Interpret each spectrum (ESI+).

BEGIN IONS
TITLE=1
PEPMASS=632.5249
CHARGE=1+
81.0695 16 C6H9+
83.0850 5 C6H11+
93.0695 10 C7H9+
95.0851 21 C7H11+
97.1006 5 C7H13+
107.0849 7 C8H11+
109.1006 15 C8H13+
117.0359 5
121.1004 13 C9H13+
123.1161 9 C9H15+
133.1005 8 C10H13+
135.1160 10 C10H15+
147.1159 7 C11H15+
149.1316 10 C11H17+
159.1161 5 C12H15+
161.1316 7 C12H17+
163.1471 7 C12H19+
173.1313 6 C13H17+
175.1467 5 C13H19+
243.2094 8 C18H27+
261.2195 19 C18H29O+
263.2351 6 C18H31O+
285.2406 6 C17H33O3+
313.2715 14 C19H37O3+
335.2557 86 C21H35O3+
337.2712 100 C21H37O3+
455.3520 7
597.4835 33 C39H65O4+ loss of H2O + NH3
END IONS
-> Level 3: DG 18:2_18:3 | C39H66O5 | [M+NH4]+. Elutes at 11.5 min. Energy setting: 27.

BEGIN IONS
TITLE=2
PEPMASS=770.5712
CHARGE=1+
86.0960 4
124.9991 2
146.9809 2
184.0721 100 C5H15NO4P+
586.5146 1
587.5170 8
629.5396 3
711.5091 8
770.5775 3
END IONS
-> C43H81NO8P+; most likely C43H80NO8P as [M+H]+. No structure assigned. Likely class: Glycerophospholipids. Elutes at 11.5 min. Energy setting: 27.

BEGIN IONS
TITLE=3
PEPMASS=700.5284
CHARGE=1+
81.0695 5
83.0849 3
93.0692 2 C7H9+
95.0850 8 C7H11+
97.0642 2 C6H9O+
97.1003 4 C7H13+
107.0849 2 C8H11+
109.1005 5 C8H13+
111.1162 2
121.1001 4 C9H13+
123.1158 3 C9H15+
135.1157 4 C10H15+
149.1313 2 C11H17+
161.1315 2 C12H17+
163.1467 2 C12H19+
184.0721 2
208.2044 3
245.2247 2 C18H29+
263.2355 2 C18H31O+
266.2821 7 C18H36N+
279.2661 7
309.2401 13
311.2555 5
337.2711 100 C21H37O3+
364.2585 26 C18H39NO4P+
390.2709 2
392.2891 3
559.5079 2
END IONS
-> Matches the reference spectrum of PE O-34:3: C39H74NO7P, ion [M+H]+. Compound class: ether phosphatidylethanolamine. Elutes at 11.5 min. Energy setting: 27.

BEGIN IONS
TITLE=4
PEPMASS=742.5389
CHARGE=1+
81.0695 4 C6H9+
83.0851 2
93.0694 1
95.0851 5 C7H11+
97.1007 2
107.0850 1
109.1006 3
111.1163 1
121.1005 3
123.1161 2
133.1004 1
135.1161 3
137.1317 1
149.1316 2
247.2404 1
263.2352 3
265.2508 4 C18H33O+
306.2770 2
337.2718 1
339.2871 1
601.5153 100 C39H69O4+
END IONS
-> phosphatidylethanolamine; PE 36:3; C41H76NO8P; [M+H]+. Sum composition; the individual chains are not resolved. Elutes at 11.5 min. Energy setting: 27.

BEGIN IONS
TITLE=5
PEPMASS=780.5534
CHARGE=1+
81.0695 1
86.0960 17 C5H12N+
95.0852 1
146.9809 63 C2H5NaO4P+
184.0721 27
441.2347 2
465.2343 3
575.4998 27
597.4814 100
721.4733 33 C39H71NaO8P+ loss of C3H9N
780.5464 20 precursor
END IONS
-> C42H80NNaO8P+; most likely C42H80NO8P as [M+Na]+. No structure assigned. Likely class: Glycerophospholipids. Elutes at 11.5 min. Energy setting: 27.

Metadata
Organism: Helicoverpa armigera
Mass spectrometer: Thermo Fusion Tribrid Orbitrap
Sample metadata: treatment: artificial diet (control); medium: artificial diet; time: mid response (12-24 h); method: positive mode; material: whole larvae; chromatography: Reversed phase; ACQUITY UPLC HSS T3 (100 x 2.1mm,1.8um)
Project: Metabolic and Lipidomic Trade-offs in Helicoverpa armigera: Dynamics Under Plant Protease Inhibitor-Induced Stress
